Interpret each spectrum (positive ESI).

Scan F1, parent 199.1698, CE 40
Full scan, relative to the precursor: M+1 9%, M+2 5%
69.0702 100 C5H9+
111.1172 77 C8H15+ (C4H8O2 lost)
158.1548 14
55.0547 13 C4H7+
111.0447 11
83.0859 10 C6H11+
107.0860 7 C8H11+ (C4H12O2 lost)
57.0702 7 C4H9+
116.9624 7
74.0969 6
71.0494 6 C4H7O+
134.9724 6
81.0703 5 C6H9+
67.0545 5 C5H7+
199.1694 5 precursor
93.0704 5 C7H9+
What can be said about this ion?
Composition C12H23O2+; not identified further. Confidence 1.00. Retention time: 24.0 min.

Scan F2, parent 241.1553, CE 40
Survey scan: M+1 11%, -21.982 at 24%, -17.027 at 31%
171.1134 100 C8H15N2O2+ (C4H6O lost)
241.1563 87 precursor
125.1077 70 C7H13N2+
126.0919 11 C7H12NO+
172.0969 6 C8H14NO3+ (C4H7N lost)
71.0494 5 C4H7O+
195.1395 4
Best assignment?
Composition C12H21N2O3+; not identified further. Likely class: Carboxylic acids and derivatives. Confidence 0.91. Retention time: 24.0 min.

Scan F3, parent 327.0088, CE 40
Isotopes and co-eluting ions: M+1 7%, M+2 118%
98.9845 100
174.9927 19
89.0600 9
186.2224 5
57.0703 5 C4H9+
251.0011 5
Annotation?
Composition C9H19Cl3O4P+; not identified further. Likely class: Organic phosphoric acids and derivatives. Confidence 0.98. Retention time: 24.0 min.
Candidates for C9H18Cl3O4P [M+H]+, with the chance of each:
  0.28 Tris(1-chloro-2-propyl)phosphate, CC(CCl)OP(=O)(OC(C)CCl)OC(C)CCl
  0.05 bis(1-chloropropan-2-yl) 2-chloropropyl phosphate, CC(Cl)COP(=O)(OC(C)CCl)OC(C)CCl
  0.04 Tris(2-chloropropyl) phosphate, CC(Cl)COP(=O)(OCC(C)Cl)OCC(C)Cl
  0.63 something else

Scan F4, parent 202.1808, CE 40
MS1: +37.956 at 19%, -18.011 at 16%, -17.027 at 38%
202.1808 100 precursor
102.0917 53 C5H12NO+
62.0603 14 C2H8NO+
184.0974 9
107.0859 6
81.0698 5 C6H9+
85.0647 5 C5H9O+
167.1064 4
156.1012 4
57.0703 3 C4H9+
Identity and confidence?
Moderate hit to 4-Hydroxy-1-(2-hydroxyethyl)-2,2,6,6-tetramethylpiperidine, CC1(C)CC(O)CC(C)(C)N1CCO; C11H23NO2 as [M+H]+. The formula is firmer than the structure. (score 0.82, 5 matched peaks). Retention time: 24.0 min.

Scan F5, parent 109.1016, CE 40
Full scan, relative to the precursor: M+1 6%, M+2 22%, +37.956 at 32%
109.1016 100 precursor
67.0545 91 C5H7+ (C3H6 lost)
81.0700 47 C6H9+ (C2H4 lost)
79.0544 10 C6H7+ (C2H6 lost)
107.0857 8
What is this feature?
Composition C8H13+; not identified further. Confidence 0.99. Retention time: 24.0 min.

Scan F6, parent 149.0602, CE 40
121.0287 100 C7H5O2+ (C2H4 lost)
65.0389 39 C5H5+ (C4H4O2 lost)
121.0398 29
93.0338 19 C6H5O+ (C3H4O lost)
111.0442 13 C6H7O2+ (C3H2 lost)
105.0340 11 C7H5O+ (C2H4O lost)
149.0603 10 precursor
73.0650 4
Which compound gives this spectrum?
Composition C9H9O2+; not identified further. Confidence 1.00. Retention time: 24.0 min.
Candidates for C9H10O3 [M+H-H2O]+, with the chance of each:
  0.11 Ethyl salicylate, CCOC(=O)c1ccccc1O
  0.03 2-Ethoxybenzoic acid, CCOc1ccccc1C(=O)O
  0.86 something else

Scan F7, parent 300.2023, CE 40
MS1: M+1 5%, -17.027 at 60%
89.0599 100 C4H9O2+
283.1761 94 C12H27O7+ (NH3 lost)
133.0863 47 C6H13O3+
152.1080 38 C9H14NO+
272.1519 31
177.1125 20
143.0712 18 C7H11O3+
198.1140 9
124.1123 9
69.0340 8 C4H5O+
227.0555 8
222.8815 7
What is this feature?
Composition C12H30NO7+; not identified further. Likely class: Organooxygen compounds. Confidence 0.99. Retention time: 24.0 min.

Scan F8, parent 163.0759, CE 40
105.0339 100 C7H5O+ (C3H6O lost)
163.0754 28 precursor
89.0601 11
57.0703 11
55.0547 5 C4H7+
107.0859 4 C8H11+ (C2O2 lost)
95.0493 4 C6H7O+ (C4H4O lost)
101.0963 4
145.0649 4 C10H9O+ (H2O lost)
Annotation?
Composition C10H11O2+; not identified further. Confidence 1.00. Retention time: 24.0 min.
Candidates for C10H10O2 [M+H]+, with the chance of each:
  0.48 Benzoylacetone, CC(=O)CC(=O)c1ccccc1
  0.10 Allyl benzoate, C=CCOC(=O)c1ccccc1
  0.42 something else

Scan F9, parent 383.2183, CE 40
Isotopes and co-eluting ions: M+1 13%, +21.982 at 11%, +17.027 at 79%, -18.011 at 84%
193.1342 100 C11H17N2O+
313.1766 32 C15H25N2O5+ (C4H6O lost)
165.1387 30 C10H17N2+
327.0792 18
145.0862 13 C7H13O3+
365.2082 13 C19H29N2O5+ (H2O lost)
57.0702 7 C4H9+
360.0321 6
383.2149 6 precursor
295.1635 5
57.0338 5 C3H5O+
364.8690 5
81.0702 5 C6H9+
67.0549 5 C5H7+
225.1716 4
What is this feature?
Ion C19H31N2O6+; neutral C19H30N2O6, RDBE 6; structure open. Retention time: 24.0 min.

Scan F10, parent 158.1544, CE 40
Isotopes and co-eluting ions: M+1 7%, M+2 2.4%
158.1544 100 precursor
102.0917 27 C5H12NO+ (C4H8 lost)
112.0760 16
57.0703 8 C4H9+
58.0656 7 C3H8N+
116.9624 5
95.0862 4 C7H11+ (C2H9NO lost)
75.9356 3
84.0808 2 C5H10N+ (C4H10O lost)
134.9724 2
69.0337 2 C4H5O+ (C5H15N lost)
140.0712 2
123.1170 2 C9H15+ (H2O + NH3 lost)
85.0653 1 C5H9O+ (C4H11N lost)
100.0397 1
74.0601 1 C3H8NO+ (C6H12 lost)
Which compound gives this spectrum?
Composition C9H20NO+; not identified further. Confidence 0.93. Retention time: 24.0 min.

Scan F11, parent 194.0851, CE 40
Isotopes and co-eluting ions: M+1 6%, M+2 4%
89.0600 100 C4H9O2+
133.0863 27 C6H13O3+ (CH3NS lost)
73.0843 5
107.0706 5 C4H11O3+ (C3H5NS lost)
72.0808 5 C4H10N+
149.0239 4
Which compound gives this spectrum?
Tentative composition C7H16NO3S+. Confidence 0.73. Retention time: 24.0 min.

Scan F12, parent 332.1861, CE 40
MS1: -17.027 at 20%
244.1337 100 C15H18NO2+ (C4H8O2 lost)
91.0546 49 C7H7+
216.1382 22 C14H18NO+
149.0602 19 C9H9O2+
131.0861 14 C10H11+
262.1443 12 C15H20NO3+ (C4H6O lost)
173.1328 11 C13H17+
98.9844 10
106.0655 9 C7H8N+
105.0337 9 C7H5O+
117.0704 9 C9H9+
58.0654 9 C3H8N+
240.2682 7
131.8672 5
332.1884 5 precursor
51.9355 5
Identity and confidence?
Composition C19H26NO4+; not identified further. Confidence 0.95. Retention time: 24.0 min.

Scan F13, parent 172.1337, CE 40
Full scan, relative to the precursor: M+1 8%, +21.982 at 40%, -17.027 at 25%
109.1015 100 C8H13+ (CH5NO2 lost)
67.0545 67 C5H7+
126.1113 33
155.1072 20 C9H15O2+ (NH3 lost)
81.0701 13 C6H9+ (C3H9NO2 lost)
126.0925 12
55.0546 12 C4H7+
95.0858 11 C7H11+ (C2H7NO2 lost)
83.0856 9 C6H11+ (C3H7NO2 lost)
111.0446 9
57.0703 8 C4H9+
119.0859 7 C9H11+ (2 H2O + NH3 lost)
137.0964 7 C9H13O+ (H2O + NH3 lost)
154.0872 7
125.1074 6
111.0809 6 C7H11O+ (C2H7NO lost)
59.0495 6 C3H7O+
98.0969 5
155.0704 5
83.0494 5 C5H7O+ (C4H11NO lost)
155.0909 5
What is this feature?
Composition C9H18NO2+; not identified further. Confidence 1.00. Retention time: 24.0 min.

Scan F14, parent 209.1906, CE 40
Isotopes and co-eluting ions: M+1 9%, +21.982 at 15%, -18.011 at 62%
209.1903 100 precursor
95.0858 34 C7H11+
107.0859 26 C8H11+
125.0961 24 C8H13O+ (C6H12 lost)
135.1173 20 C10H15+ (C4H10O lost)
153.1276 20 C10H17O+ (C4H8 lost)
57.0703 16 C4H9+
93.0703 16 C7H9+
109.1016 14 C8H13+
191.1430 12
83.0854 11 C6H11+
81.0703 11 C6H9+
59.0494 10 C3H7O+
97.0652 10 C6H9O+
181.1012 10
149.0963 10
83.0495 10 C5H7O+
121.1013 10 C9H13+ (C5H12O lost)
133.1017 9
117.9596 8
167.1425 7
109.0639 7
203.0269 7
What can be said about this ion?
Composition C14H25O+; not identified further. Confidence 1.00. Retention time: 24.0 min.

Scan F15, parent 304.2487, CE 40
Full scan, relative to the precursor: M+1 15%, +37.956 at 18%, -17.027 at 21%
111.1171 100 C8H15+
69.0701 58 C5H9+
199.1695 33 C12H23O2+
91.0544 22 C7H7+
58.0655 8
55.0546 6 C4H7+
212.2374 6 C14H30N+ (C2H4O4 lost)
What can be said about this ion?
Composition C16H34NO4+; not identified further. Likely class: Carboxylic acids and derivatives. Confidence 1.00. Retention time: 24.0 min.

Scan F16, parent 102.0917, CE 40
102.0916 100 precursor
74.0966 25 C4H12N+ (CO lost)
74.0602 22 C3H8NO+ (C2H4 lost)
58.0654 18 C3H8N+ (C2H4O lost)
59.0609 9
72.0810 5 C4H10N+ (CH2O lost)
Best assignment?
Composition C5H12NO+; not identified further. Confidence 1.00. Retention time: 24.0 min.

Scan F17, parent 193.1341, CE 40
193.1343 100 precursor
165.1391 61 C10H17N2+ (CO lost)
72.0810 25 C4H10N+
97.0889 18
110.0602 14 C6H8NO+ (C5H9N lost)
123.0114 13
148.1125 12 C10H14N+ (CH3NO lost)
124.1125 12 C8H14N+ (C3H3NO lost)
115.9645 11
125.0840 10
149.0962 8 C10H13O+ (CH4N2 lost)
59.0496 8 C3H7O+
147.0810 8 C10H11O+ (CH6N2 lost)
56.0498 8 C3H6N+
176.1076 7 C11H14NO+ (NH3 lost)
82.0652 7 C5H8N+
107.0859 6 C8H11+ (C3H6N2O lost)
124.0759 6 C7H10NO+ (C4H7N lost)
71.0732 5
111.0680 4
133.1013 4 C10H13+ (CH4N2O lost)
175.1483 4
135.1171 4 C10H15+ (CH2N2O lost)
166.1231 3 C10H16NO+ (HCN lost)
95.0858 3 C7H11+ (C4H6N2O lost)
105.0700 3 C8H9+ (C3H8N2O lost)
91.0544 3 C7H7+
109.0652 3 C7H9O+ (C4H8N2 lost)
What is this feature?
Composition C11H17N2O+; not identified further. Confidence 0.94. Retention time: 24.0 min.

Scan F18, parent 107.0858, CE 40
91.0543 100 C7H7+ (CH4 lost)
107.0857 84 precursor
79.0546 81 C6H7+ (C2H4 lost)
105.0700 38
95.0498 15
50.9876 13
Best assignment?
Composition C8H11+; not identified further. Confidence 1.00. Retention time: 24.0 min.
Candidates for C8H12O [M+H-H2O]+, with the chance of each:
  0.07 2,5-dimethylcyclohexa-2,4-dien-1-ol, CC1=CC=C(C)C(O)C1
  0.06 1,5-dimethylcyclohexa-2,4-dien-1-ol, CC1=CC=CC(C)(O)C1
  0.05 1,4-dimethylcyclohexa-2,4-dien-1-ol, CC1=CCC(C)(O)C=C1
  0.82 something else

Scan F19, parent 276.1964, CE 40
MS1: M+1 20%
234.1859 100 C15H24NO+ (C2H2O lost)
276.1971 33 precursor
57.0703 14 C4H9+
233.1896 12
177.1282 8 C12H17O+ (C5H9NO lost)
161.0966 8 C11H13O+
178.1235 7 C11H16NO+ (C6H10O lost)
217.1602 6 C15H21O+ (C2H5NO lost)
163.1118 5 C11H15O+
What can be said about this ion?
Composition C17H26NO2+; not identified further. Confidence 0.93. Retention time: 24.1 min.
Candidates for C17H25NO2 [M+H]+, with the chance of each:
  0.10 CC(C)(C)c1cc(C2CC(=O)N2)cc(C(C)(C)C)c1O (in silico)
  0.03 3-(3,5-ditert-butyl-2-hydroxyphenyl)prop-2-enamide, CC(C)(C)c1cc(C=CC(N)=O)c(O)c(C(C)(C)C)c1
  0.87 something else

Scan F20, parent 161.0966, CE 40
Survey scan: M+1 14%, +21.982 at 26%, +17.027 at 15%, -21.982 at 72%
161.0965 100 precursor
133.0652 51 C9H9O+ (C2H4 lost)
105.0703 18 C8H9+ (C3H4O lost)
119.0859 9 C9H11+ (C2H2O lost)
133.1015 9 C10H13+ (CO lost)
146.0728 6 C10H10O+•
143.0864 5 C11H11+ (H2O lost)
105.0338 5 C7H5O+ (C4H8 lost)
117.0705 5 C9H9+ (C2H4O lost)
91.0542 5 C7H7+ (C4H6O lost)
93.0700 4 C7H9+ (C4H4O lost)
79.0546 4 C6H7+ (C5H6O lost)
118.0416 4
101.0596 3
67.0737 3
73.0599 3
Annotation?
Composition C11H13O+; not identified further. Confidence 1.00. Retention time: 24.1 min.

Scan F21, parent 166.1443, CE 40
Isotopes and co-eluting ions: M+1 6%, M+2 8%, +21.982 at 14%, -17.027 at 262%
73.0650 100 C4H9O+ (C3H11NO2 lost)
59.0495 33 C3H7O+
95.0604 23
120.0814 20
107.0496 19
124.0867 9
149.0237 9
124.1121 9
115.9638 7
149.1173 6 C7H17O3+ (NH3 lost)
121.1026 5
79.0542 4 C6H7+ (CH13NO3 lost)
116.9716 4
87.0437 4 C4H7O2+ (C3H13NO lost)
Best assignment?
Likely formula C7H16O3 ([M+NH4]+, ion C7H20NO3+). Likely class: Organooxygen compounds. Confidence 0.93. Retention time: 24.1 min.
Candidates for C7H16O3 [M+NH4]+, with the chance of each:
  0.14 1-(1-methoxypropan-2-yloxy)propan-2-ol, COCC(C)OCC(C)O
  0.04 1-(2-methoxypropoxy)propan-2-ol, COC(C)COCC(C)O
  0.04 2-(1-methoxypropan-2-yloxy)propan-1-ol, COCC(C)OC(C)CO
  0.03 1-ethoxy-2-(2-methoxyethoxy)ethane, CCOCCOCCOC
  0.75 something else

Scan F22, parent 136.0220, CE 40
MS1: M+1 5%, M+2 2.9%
136.0220 100 precursor
109.0110 6 C6H5S+ (HCN lost)
121.0228 1
66.9715 1
What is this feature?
Composition C7H6NS+; not identified further. Confidence 0.92. Retention time: 24.1 min.

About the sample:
Mass spectrometer: Thermo Q Exactive HF-X Orbitrap
Study design: Mice were infected intraperitoneally with Escherichia coli and serum was collected 48 hours later to study changes in microbial metabolites. Infected mice are compared with uninfected controls by non-targeted metabolomics.
Run details: run type: pooled QC; method: positive ion data-dependent MS/MS; chromatography: HILIC; SeQuant ZIC- pHILIC (150 x 2.1mm,5um); material: Blood (serum)
Study: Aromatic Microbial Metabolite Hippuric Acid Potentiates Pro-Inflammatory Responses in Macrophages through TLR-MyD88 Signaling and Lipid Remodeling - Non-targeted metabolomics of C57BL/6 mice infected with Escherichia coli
